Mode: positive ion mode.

Scan(spectrum="F1", charge="1+", selected_ion_mz=208.1700, peakList=[(208.1693,100,"precursor"),(190.1585,1,"C13H20N+ loss of H2O"),(166.1233,1,"C10H16NO+ loss of C3H6"),(148.1117,1,"C10H14N+ loss of C3H8O"),(166.1593,1,"C11H20N+ loss of C2H2O"),(166.0865,1),(150.0911,1,"C9H12NO+ loss of C4H10"),(190.1223,1)])
Result: C13H22NO+ fits the precursor and fragments; [M+H]+ of C13H21NO. Structure not assigned. It comes off at 62.7 min.

Scan(spectrum="F2", charge="1+", selected_ion_mz=740.5218, peakList=[(313.2736,100,"C19H37O3+"),(599.5021,90,"C39H67O4+ loss of C2H8NO4P"),(203.1790,17,"C15H23+"),(95.0856,17,"C7H11+"),(119.0855,14,"C9H11+"),(133.1010,10,"C10H13+"),(91.0543,10,"C7H7+"),(330.2789,10,"C22H36NO+"),(239.2369,10,"C16H31O+"),(109.1012,10,"C8H13+")])
Result: Ion formula C41H75NO8P+; adduct and structure open. Class: Glycerophospholipids. Confidence 1.00. It comes off at 53.0 min.

Scan(spectrum="F3", charge="1+", selected_ion_mz=627.5343, peakList=[(341.3053,100,"C21H41O3+"),(95.0857,42,"C7H11+"),(627.5336,31,"precursor"),(119.0856,31,"C9H11+"),(105.0701,27,"C8H9+"),(91.0544,26,"C7H7+"),(109.1012,24,"C8H13+"),(133.1013,24,"C10H13+"),(203.1790,20,"C15H23+"),(93.0701,15,"C7H9+")])
Result: C41H71O4+; most likely C41H72O5 as [M+H-H2O]+. No structure assigned. Class: Glycerolipids. Confidence 0.95. It comes off at 49.1 min.

Scan(spectrum="F4", charge="1+", selected_ion_mz=730.5400, peakList=[(184.0731,100,"C5H15NO4P+"),(713.7660,10),(712.7495,10),(185.0901,4),(670.5079,3),(687.4929,3),(672.5145,2),(645.0839,2),(392.3915,2),(671.6193,2)])
Result: Lipid: PC 32:2 (C40H76NO8P, [M+H]+). It comes off at 47.9 min.

Scan(spectrum="F5", charge="1+", selected_ion_mz=603.5326, peakList=[(603.5328,100,"precursor"),(95.0855,82,"C7H11+"),(109.1011,54,"C8H13+"),(123.1167,39,"C9H15+"),(97.1011,28,"C7H13+"),(263.2366,20,"C18H31O+"),(137.1323,19,"C10H17+"),(121.1011,19,"C9H13+"),(93.0699,14,"C7H9+"),(135.1166,14,"C10H15+")])
Result: C39H71O4+; most likely C39H72O5 as [M+H-H2O]+. No structure assigned. Class: Glycerolipids. Confidence 0.92. It comes off at 56.9 min.

Scan(spectrum="F6", charge="1+", selected_ion_mz=768.5475, peakList=[(164.0081,100,"C2H8NNaO4P+"),(627.5311,98,"C39H72NaO4+ loss of C2H8NO4P"),(605.5494,85),(120.9660,52),(184.0730,38),(725.5087,19,"C39H75NaO8P+ loss of C2H5N"),(709.5131,19),(146.9816,12,"C2H5NaO4P+"),(563.5386,12),(441.2369,8,"C21H39NaO6P+")])
Result: Ion formula C41H80NNaO8P+; adduct and structure open. Class: Glycerophospholipids. Confidence 0.97. It comes off at 58.7 min.

Scan(spectrum="F7", charge="1+", selected_ion_mz=728.5250, peakList=[(184.0733,100,"C5H15NO4P+"),(669.6799,13),(711.6866,13),(710.7310,10),(668.6158,5),(630.6685,4),(185.0169,4),(693.5906,3),(643.4966,2),(545.5536,2)])
Result: Fragments are those of a phosphatidylcholine. Mass fits PC 32:3, C40H74NO8P, as [M+H]+. It comes off at 47.4 min.

Scan(spectrum="F8", charge="1+", selected_ion_mz=702.5414, peakList=[(339.2891,100,"C21H39O3+"),(313.2737,51,"C19H37O3+"),(364.2610,15,"C18H39NO4P+"),(390.2767,7,"C20H41NO4P+"),(266.2838,7,"C18H36N+"),(95.0856,4,"C7H11+"),(109.1012,3),(265.2524,3),(292.2993,3),(97.1012,2)])
Result: Ion formula C39H77NO7P+; adduct and structure open. Class: Glycerophospholipids. Confidence 0.99. It comes off at 57.5 min.

Scan(spectrum="F9", charge="1+", selected_ion_mz=630.6169, peakList=[(264.2686,100,"C18H34N+"),(282.2791,22,"C18H36NO+"),(252.2686,12,"C17H34N+"),(612.6082,2),(630.6204,2,"precursor")])
Result: ceramide; Cer 18:1;O2/24:1; C42H81NO3; [M+H-H2O]+. It comes off at 63.7 min.

Scan(spectrum="F10", charge="1+", selected_ion_mz=846.7534, peakList=[(575.5032,100,"C37H67O4+"),(549.4872,94,"C35H65O4+"),(547.4714,70,"C35H63O4+"),(573.4874,55,"C37H65O4+"),(601.5188,38,"C39H69O4+"),(95.0856,37,"C7H11+"),(109.1012,26,"C8H13+"),(135.1169,20,"C10H15+"),(123.1168,20,"C9H15+"),(121.1012,20,"C9H13+")])
Result: [M+NH4]+ of TG 50:3, C53H96O6 (rule-based lipid annotation). It comes off at 69.8 min.

Scan(spectrum="F11", charge="1+", selected_ion_mz=782.5663, peakList=[(146.9817,100,"C2H5NaO4P+"),(184.0732,88),(599.5001,72),(577.5183,49),(723.4924,25,"C39H73NaO8P+ loss of C3H9N"),(782.5676,9,"precursor"),(467.2530,5,"C23H41NaO6P+"),(441.2372,3),(124.9998,2)])
Result: [M+Na]+ of PC 34:1, C42H82NO8P. Confidence 0.97. It comes off at 56.1 min.

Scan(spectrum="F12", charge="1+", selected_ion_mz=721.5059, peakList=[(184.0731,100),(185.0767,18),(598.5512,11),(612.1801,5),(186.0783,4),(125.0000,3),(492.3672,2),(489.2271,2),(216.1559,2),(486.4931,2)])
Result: No confident match or formula. It comes off at 58.2 min.

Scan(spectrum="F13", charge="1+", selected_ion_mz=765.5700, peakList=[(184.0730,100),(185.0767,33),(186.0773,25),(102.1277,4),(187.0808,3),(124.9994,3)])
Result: Unknown. It comes off at 59.4 min.

Scan(spectrum="F14", charge="1+", selected_ion_mz=738.5429, peakList=[(184.0731,100,"C5H15NO4P+"),(280.2997,52,"C19H38N+"),(186.0774,46),(185.0766,41),(361.2737,34,"C23H37O3+"),(119.0855,28,"C9H11+"),(378.2771,26),(91.0543,23,"C7H7+"),(133.1012,23,"C10H13+"),(129.0546,20,"C6H9O3+")])
Result: Lipid: PC O-34:5 (C42H76NO7P, [M+H]+). It comes off at 56.7 min.

Scan(spectrum="F15", charge="1+", selected_ion_mz=828.5502, peakList=[(645.4845,100),(146.9817,39,"C2H5NaO4P+"),(623.5029,18),(769.4764,15,"C43H71NaO8P+ loss of C3H9N"),(513.2367,4,"C27H39NaO6P+"),(828.5418,3,"precursor"),(305.9815,2)])
Result: C46H80NNaO8P+; most likely C46H80NO8P as [M+Na]+. No structure assigned. Class: Glycerophospholipids. Confidence 0.98. It comes off at 52.1 min.

Scan(spectrum="F16", charge="1+", selected_ion_mz=727.5710, peakList=[(544.5052,100),(668.4980,72,"C36H72NNaO6P+ loss of C3H9N"),(146.9817,34,"C2H5NaO4P+"),(522.5241,8,"C34H68NO2+"),(727.5670,7,"precursor"),(543.4961,2)])
Result: C39H81N2NaO6P+; most likely C39H81N2O6P as [M+Na]+. No structure assigned. Class: Sphingolipids. Confidence 0.94. It comes off at 52.4 min.

Scan(spectrum="F17", charge="1+", selected_ion_mz=835.6639, peakList=[(652.5999,100),(776.5919,33,"C44H84NNaO6P+ loss of C3H9N"),(146.9818,13,"C2H5NaO4P+"),(612.6074,3),(835.6670,3,"precursor"),(630.6178,2),(184.0732,2)])
Result: [M+Na]+ of SM 42:2;O2, C47H93N2O6P. Confidence 0.95. It comes off at 61.3 min.

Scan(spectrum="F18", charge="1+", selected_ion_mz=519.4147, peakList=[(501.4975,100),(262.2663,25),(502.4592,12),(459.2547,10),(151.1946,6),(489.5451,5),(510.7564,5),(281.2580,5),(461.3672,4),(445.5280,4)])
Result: Not annotated. It comes off at 52.7 min.

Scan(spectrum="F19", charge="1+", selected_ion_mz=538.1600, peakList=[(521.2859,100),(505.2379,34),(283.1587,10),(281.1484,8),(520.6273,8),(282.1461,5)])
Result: Unknown. It comes off at 54.9 min.

Scan(spectrum="F20", charge="1+", selected_ion_mz=730.5730, peakList=[(367.3205,100,"C23H43O3+"),(339.2893,48,"C21H39O3+"),(364.2613,15),(392.2923,8),(266.2838,7,"C18H36N+"),(95.0856,4,"C7H11+"),(135.1168,4),(97.1012,3),(109.1013,3),(293.2838,3)])
Result: Ion formula C41H81NO7P+; adduct and structure open. Class: Glycerophospholipids. Confidence 0.99. It comes off at 60.4 min.

Scan(spectrum="F21", charge="1+", selected_ion_mz=766.6900, peakList=[(95.0856,100,"C7H11+"),(109.1012,68,"C8H13+"),(521.4557,40,"C33H61O4+"),(123.1168,37,"C9H15+"),(97.1013,37,"C7H13+"),(467.4089,36,"C29H55O4+"),(121.1012,34,"C9H13+"),(495.4401,32,"C31H59O4+"),(135.1169,29,"C10H15+"),(493.4251,26,"C31H57O4+")])
Result: [M+NH4]+ of TG 44:1, C47H88O6 (rule-based lipid annotation). It comes off at 68.7 min.

Scan(spectrum="F22", charge="1+", selected_ion_mz=766.5370, peakList=[(625.5182,100,"C41H69O4+ loss of C2H8NO4P"),(339.2893,37,"C21H39O3+"),(95.0856,13,"C7H11+"),(119.0856,8,"C9H11+"),(184.0732,7,"C5H15NO4P+"),(109.1013,7,"C8H13+"),(203.1792,7,"C15H23+"),(121.1013,6,"C9H13+"),(91.0543,6,"C7H7+"),(133.1012,6,"C10H13+")])
Result: Ion formula C43H77NO8P+; adduct and structure open. Class: Glycerophospholipids. Confidence 1.00. It comes off at 53.6 min.

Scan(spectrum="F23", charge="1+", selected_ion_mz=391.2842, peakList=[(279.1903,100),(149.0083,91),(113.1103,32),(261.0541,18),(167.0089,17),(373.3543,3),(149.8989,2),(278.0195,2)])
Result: No annotation. It comes off at 68.9 min.

Scan(spectrum="F24", charge="1+", selected_ion_mz=818.5638, peakList=[(677.5464,100,"C43H74NaO4+ loss of C2H8NO4P"),(164.0081,65,"C2H8NNaO4P+"),(655.5646,47),(120.9660,35),(775.5227,15,"C43H77NaO8P+ loss of C2H5N"),(184.0730,12),(491.2524,6,"C25H41NaO6P+"),(695.5558,4),(145.9976,4),(759.5300,4)])
Result: Ion formula C45H82NNaO8P+; adduct and structure open. Class: Glycerophospholipids. Confidence 0.97. It comes off at 58.5 min.

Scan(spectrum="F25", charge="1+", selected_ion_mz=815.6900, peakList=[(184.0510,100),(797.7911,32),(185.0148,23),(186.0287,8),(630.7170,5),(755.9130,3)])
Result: Not annotated. It comes off at 61.2 min.

Scan(spectrum="F26", charge="1+", selected_ion_mz=836.5422, peakList=[(651.5326,100),(341.3048,44,"C21H41O3+"),(184.0730,22),(95.0855,14,"C7H11+"),(91.0542,14,"C7H7+"),(354.3005,13,"C21H40NO3+"),(131.0852,11,"C10H11+"),(93.0699,10,"C7H9+"),(109.1011,10,"C8H13+"),(119.0854,10,"C9H11+")])
Result: Lipid: PS 40:6 (C46H78NO10P, [M+H]+). Only the total of carbons and double bonds is known. It comes off at 49.5 min.

Scan(spectrum="F27", charge="1+", selected_ion_mz=627.5335, peakList=[(341.3047,100,"C21H41O3+"),(627.5316,46,"precursor"),(95.0855,37,"C7H11+"),(119.0854,25,"C9H11+"),(203.1788,22,"C15H23+"),(109.1012,20,"C8H13+"),(133.1011,19,"C10H13+"),(91.0542,19,"C7H7+"),(105.0697,15,"C8H9+"),(123.1167,12,"C9H15+")])
Result: C41H71O4+; most likely C41H72O5 as [M+H-H2O]+. No structure assigned. Class: Glycerolipids. Confidence 0.95. It comes off at 50.4 min.

Scan(spectrum="F28", charge="1+", selected_ion_mz=835.6646, peakList=[(652.6000,100),(776.5917,35,"C44H84NNaO6P+ loss of C3H9N"),(146.9817,13,"C2H5NaO4P+"),(184.0731,4),(835.6649,3,"precursor"),(612.6075,2),(630.6171,2)])
Result: [M+Na]+ of SM 42:2;O2, C47H93N2O6P. Confidence 0.94. It comes off at 62.4 min.

Scan(spectrum="F29", charge="1+", selected_ion_mz=780.5895, peakList=[(389.3048,100,"C25H41O3+"),(392.2921,19,"C20H43NO4P+"),(294.3154,11,"C20H40N+"),(95.0856,6,"C7H11+"),(121.1011,6,"C9H13+"),(417.3358,5,"C27H45O3+"),(93.0699,4,"C7H9+"),(119.0855,4),(107.0855,4),(135.1168,3)])
Result: Ion formula C45H83NO7P+; adduct and structure open. Class: Glycerophospholipids. Confidence 1.00. It comes off at 60.0 min.

Scan(spectrum="F30", charge="1+", selected_ion_mz=782.5651, peakList=[(184.0730,100),(146.9816,25,"C2H5NaO4P+"),(599.4976,15),(577.5178,11),(598.5512,4),(355.3203,4),(723.4773,3),(641.5476,3),(124.9998,3)])
Result: Ion formula C42H82NNaO8P+; adduct and structure open. Class: Glycerophospholipids. Confidence 0.97. It comes off at 57.9 min.

Scan(spectrum="F31", charge="1+", selected_ion_mz=780.5891, peakList=[(361.2737,100,"C23H37O3+"),(389.3047,57,"C25H41O3+"),(420.3236,42),(322.3467,29,"C22H44N+"),(203.1791,24,"C15H23+"),(119.0855,20,"C9H11+"),(95.0856,16,"C7H11+"),(121.1012,16,"C9H13+"),(129.0546,14,"C6H9O3+"),(133.1012,14,"C10H13+")])
Result: Ion formula C45H83NO7P+; adduct and structure open. Class: Glycerophospholipids. Confidence 1.00. It comes off at 61.1 min.

Scan(spectrum="F32", charge="1+", selected_ion_mz=762.5273, peakList=[(184.0731,100,"C5H15NO4P+"),(577.5176,23,"C37H69O4+ loss of C3H8NO6P"),(185.0769,11),(621.4871,3),(186.0777,3),(95.0857,2)])
Result: C40H77NO10P+; most likely C40H76NO10P as [M+H]+. No structure assigned. Class: Glycerophospholipids. Confidence 0.99. It comes off at 49.8 min.

Scan(spectrum="F33", charge="1+", selected_ion_mz=746.5103, peakList=[(184.0732,100,"C5H15NO4P+"),(703.4669,75,"C41H68O7P+ loss of C2H5N"),(605.4896,62),(164.0083,61),(120.9661,39),(463.2216,30,"C25H36O6P+"),(279.2681,23,"C19H35O+"),(145.9977,10),(583.5077,10,"C39H67O3+ loss of C4H6NO4P"),(623.5006,7,"C41H67O4+ loss of C2H6NO3P")])
Result: Level 4: C43H73NO7P+. It comes off at 55.2 min.

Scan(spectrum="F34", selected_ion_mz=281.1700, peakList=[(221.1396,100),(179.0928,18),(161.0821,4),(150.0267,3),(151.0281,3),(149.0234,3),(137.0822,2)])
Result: Unknown. It comes off at 47.8 min.

Scan(spectrum="F35", charge="1+", selected_ion_mz=820.7366, peakList=[(549.4872,100,"C35H65O4+"),(521.4559,66,"C33H61O4+"),(547.4714,65,"C35H63O4+"),(575.5028,56,"C37H67O4+"),(95.0856,32,"C7H11+"),(523.4720,26,"C33H63O4+"),(109.1013,23,"C8H13+"),(121.1013,20,"C9H13+"),(135.1168,18,"C10H15+"),(123.1168,17,"C9H15+")])
Result: [M+NH4]+ of TG 48:2, C51H94O6 (rule-based lipid annotation). It comes off at 69.7 min.

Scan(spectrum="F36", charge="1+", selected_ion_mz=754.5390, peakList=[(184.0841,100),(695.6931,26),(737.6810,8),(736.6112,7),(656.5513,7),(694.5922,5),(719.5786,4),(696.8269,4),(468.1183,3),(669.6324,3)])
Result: No confident match or formula. It comes off at 47.9 min.

Scan(spectrum="F37", charge="1+", selected_ion_mz=796.5820, peakList=[(184.0730,100,"C5H15NO4P+"),(655.5646,52,"C43H75O4+ loss of C2H8NO4P"),(95.0854,5,"C7H11+"),(341.3046,4,"C21H41O3+"),(109.1012,4),(203.1791,3),(119.0854,3),(167.9795,3),(91.0541,3),(105.0699,3)])
Result: Ion formula C45H83NO8P+; adduct and structure open. Class: Glycerophospholipids. Confidence 0.99. It comes off at 58.2 min.

Scan(spectrum="F38", charge="1+", selected_ion_mz=577.5180, peakList=[(577.5181,100,"precursor"),(95.0856,42,"C7H11+"),(109.1012,33,"C8H13+"),(265.2527,20,"C18H33O+"),(97.1013,20,"C7H13+"),(121.1012,19,"C9H13+"),(135.1168,17,"C10H15+"),(123.1168,17,"C9H15+"),(239.2367,14,"C16H31O+"),(111.1169,10,"C8H15+")])
Result: Ion formula C37H69O4+; adduct and structure open. Class: Glycerolipids. Confidence 1.00. It comes off at 61.2 min.

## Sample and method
Organism or sample type: Mus musculus; MERS coronavirus
Instrument: LTQ Orbitrap Velos
Study design: Lipidomics of lungs from hDPP4 transgenic mice infected with mouse-adapted icMERS-CoV at two doses, compared with mock-infected controls, sampled on days 2, 4 and 7. The study is part of a multi-omics compendium of host responses to viral infection.
Time: day 7
Treatment: icMERS-CoV MA1 infection, 5x10^4 pfu
Dose: 5x10^4 pfu
Strain: C57BL/6J-hDPP4
Method: lipidomics LC-MS/MS positive mode, LTQ Orbitrap Velos, HSS T3
Material: lung
Project: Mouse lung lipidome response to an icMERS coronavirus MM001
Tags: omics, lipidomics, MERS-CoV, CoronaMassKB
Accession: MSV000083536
